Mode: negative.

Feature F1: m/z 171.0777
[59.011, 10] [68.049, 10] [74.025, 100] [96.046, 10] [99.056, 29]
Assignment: Likely formula C7H12N2O3 ([M-H]-, ion C7H11N2O3-). Confidence 0.93. Retention 360 s.
Structure candidates for C7H12N2O3 [M-H]-, most likely first: H-pro-gly-oh, O=C(O)CNC(=O)C1CCCN1, p=13%; O=C(O)CNC(=O)CCN1CC1 (in silico), p=10%; something else, p=77%

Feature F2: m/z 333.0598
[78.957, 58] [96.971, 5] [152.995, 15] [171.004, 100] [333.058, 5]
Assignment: Unknown. Retention 362 s.

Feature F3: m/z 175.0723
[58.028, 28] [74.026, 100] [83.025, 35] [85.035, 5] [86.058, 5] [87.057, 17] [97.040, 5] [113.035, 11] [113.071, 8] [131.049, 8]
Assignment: Likely formula C6H12N2O4 ([M-H]-, ion C6H11N2O4-). Confidence 0.95. Retention 366 s.
Structure candidates for C6H12N2O4 [M-H]-, most likely first: Glycyl-dl-threonine, CC(O)C(NC(=O)CN)C(=O)O, p=35%; H-Thr-Gly-OH, CC(O)C(N)C(=O)NCC(=O)O, p=5%; something else, p=60%

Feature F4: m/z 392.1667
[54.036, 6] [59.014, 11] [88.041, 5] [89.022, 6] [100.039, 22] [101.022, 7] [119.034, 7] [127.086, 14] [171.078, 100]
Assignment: Likely formula C15H27N3O9 ([M-H]-, ion C15H26N3O9-). Confidence 0.99. Retention 366 s.
Structure candidates for C15H27N3O9 [M-H]-, most likely first: CC(=O)NC1C(OC(C)C(N)C(=O)NC(C)C(=O)O)OC(CO)C(O)C1O (in silico), p=9%; CC(=O)NC1C(OC(C)C(NC(=O)C(C)N)C(=O)O)OC(CO)C(O)C1O (in silico), p=5%; something else, p=86%

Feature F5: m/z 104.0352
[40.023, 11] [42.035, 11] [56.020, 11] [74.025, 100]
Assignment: Likely formula C3H7NO3 ([M-H]-, ion C3H6NO3-). Confidence 0.93. Retention 370 s.
Structure candidates for C3H7NO3 [M-H]-, most likely first: SERINE, NC(CO)C(=O)O, p=16%; something else, p=84%

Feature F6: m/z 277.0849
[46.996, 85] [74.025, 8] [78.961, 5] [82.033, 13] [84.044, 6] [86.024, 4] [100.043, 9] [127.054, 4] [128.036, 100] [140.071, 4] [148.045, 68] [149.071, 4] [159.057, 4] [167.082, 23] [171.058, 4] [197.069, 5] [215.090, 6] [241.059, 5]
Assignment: Ion formula C10H17N2O5S-; adduct and structure open. Class: Carboxylic acids and derivatives. Confidence 0.99. Retention 370 s.

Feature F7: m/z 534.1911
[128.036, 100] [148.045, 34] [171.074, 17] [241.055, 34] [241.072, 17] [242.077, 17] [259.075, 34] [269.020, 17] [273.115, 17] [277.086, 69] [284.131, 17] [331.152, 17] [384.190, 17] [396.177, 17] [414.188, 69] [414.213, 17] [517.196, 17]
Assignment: Ion C23H26F2N7O6-; neutral C23H27F2N7O6, RDBE 13; structure open. Retention 372 s.

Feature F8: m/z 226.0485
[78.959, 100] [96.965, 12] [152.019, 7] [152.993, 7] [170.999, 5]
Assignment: Likely formula C6H14NO6P ([M-H]-, ion C6H13NO6P-). Confidence 0.97. Retention 373 s.

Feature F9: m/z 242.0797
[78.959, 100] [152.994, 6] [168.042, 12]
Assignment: Ion formula C7H17NO6P-; adduct and structure open. Confidence 1.00. Retention 373 s.

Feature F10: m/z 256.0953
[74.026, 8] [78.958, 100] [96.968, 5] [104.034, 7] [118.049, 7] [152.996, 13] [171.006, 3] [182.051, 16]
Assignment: Likely formula C8H20NO6P ([M-H]-, ion C8H19NO6P-). Confidence 0.98. Retention 373 s.
Structure candidates for C8H20NO6P [M-H]-, most likely first: CCCCNCC(O)C(O)COP(=O)(O)O (in silico), p=12%; Glycero-3-phosphocholine, C[N+](C)(C)CCOP(=O)([O-])OCC(O)CO, p=3%; something else, p=85%

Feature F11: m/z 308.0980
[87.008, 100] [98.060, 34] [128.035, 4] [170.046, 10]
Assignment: [M-H]- of N-acetylneuraminate (C11H19NO9); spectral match. OC(C)=NC1C(O)CC(O)(C(=O)O)OC1C(O)C(O)CO The spectrum does not separate it from Aceneuramic acid (CC(=O)NC(C(O)CC(=O)C(=O)O)C(O)C(O)C(O)CO). Retention 376 s.

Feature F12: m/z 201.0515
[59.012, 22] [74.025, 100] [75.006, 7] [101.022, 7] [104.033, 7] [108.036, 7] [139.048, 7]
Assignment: Ion formula C7H9N2O5-; adduct and structure open. This ion alone may not settle the call. Confidence 0.94. Retention 378 s.

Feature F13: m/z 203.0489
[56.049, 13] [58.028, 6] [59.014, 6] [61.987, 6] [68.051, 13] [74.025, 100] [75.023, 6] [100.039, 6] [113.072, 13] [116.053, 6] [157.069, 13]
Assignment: Likely formula C7H12N2O3S ([M-H]-, ion C7H11N2O3S-). Class: Carboxylic acids and derivatives. Confidence 0.94. Retention 378 s.
Structure candidates for C7H12N2O3S [M-H]-, most likely first: O=C(O)CNC(=O)C1CCSCN1 (in silico), p=13%; 2-[(2-methyl-1,3-thiazolidine-4-carbonyl)amino]acetic acid, CC1NC(C(=O)NCC(=O)O)CS1, p=6%; something else, p=81%

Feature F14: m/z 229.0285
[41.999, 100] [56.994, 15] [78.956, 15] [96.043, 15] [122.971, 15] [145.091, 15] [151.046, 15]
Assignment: Ion formula C8H9N2O4S-; adduct and structure open. This ion alone may not settle the call. Confidence 0.94. Retention 378 s.

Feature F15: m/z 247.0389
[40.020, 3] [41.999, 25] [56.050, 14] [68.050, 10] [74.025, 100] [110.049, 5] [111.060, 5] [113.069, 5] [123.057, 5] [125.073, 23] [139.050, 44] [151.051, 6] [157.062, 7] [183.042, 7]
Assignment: Likely formula C8H12N2O5S ([M-H]-, ion C8H11N2O5S-). Confidence 0.99. Retention 378 s.

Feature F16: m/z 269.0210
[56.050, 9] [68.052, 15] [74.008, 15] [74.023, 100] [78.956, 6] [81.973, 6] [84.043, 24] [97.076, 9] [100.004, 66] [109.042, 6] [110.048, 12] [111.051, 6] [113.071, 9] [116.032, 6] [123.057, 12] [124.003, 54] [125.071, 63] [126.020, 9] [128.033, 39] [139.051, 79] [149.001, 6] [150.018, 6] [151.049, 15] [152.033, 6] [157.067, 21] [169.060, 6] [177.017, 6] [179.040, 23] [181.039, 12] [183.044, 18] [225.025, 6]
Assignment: Likely formula C8H12N2O5S ([M+Na-2H]-, ion C8H10N2NaO5S-). This ion alone may not settle the call. Confidence 0.92. Retention 378 s.

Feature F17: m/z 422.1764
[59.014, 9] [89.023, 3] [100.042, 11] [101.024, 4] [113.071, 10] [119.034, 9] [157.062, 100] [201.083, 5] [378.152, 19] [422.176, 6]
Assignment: Likely formula C16H29N3O10 ([M-H]-, ion C16H28N3O10-). Confidence 0.99. Retention 380 s.
Structure candidates for C16H29N3O10 [M-H]-, most likely first: CC(=O)NC1C(OC(C)C(N)C(=O)NC(C(=O)O)C(C)O)OC(CO)C(O)C1O (in silico), p=16%; CC(=O)NC1C(OC(C)C(NC(=O)C(N)C(C)O)C(=O)O)OC(CO)C(O)C1O (in silico), p=5%; something else, p=79%

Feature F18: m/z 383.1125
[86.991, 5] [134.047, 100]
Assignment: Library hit: S-adenosylhomocysteine; C14H20N6O5S; [M-H]-; Nc1ncnc2c1ncn2C1OC(CSCCC(N)C(=O)O)C(O)C1O. Retention 381 s.

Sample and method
Organism: Homo sapiens
Mass spectrometer: ABI Sciex 6600 TripleTOF
Genotype: wild type
Material: Cultured cells
Strain: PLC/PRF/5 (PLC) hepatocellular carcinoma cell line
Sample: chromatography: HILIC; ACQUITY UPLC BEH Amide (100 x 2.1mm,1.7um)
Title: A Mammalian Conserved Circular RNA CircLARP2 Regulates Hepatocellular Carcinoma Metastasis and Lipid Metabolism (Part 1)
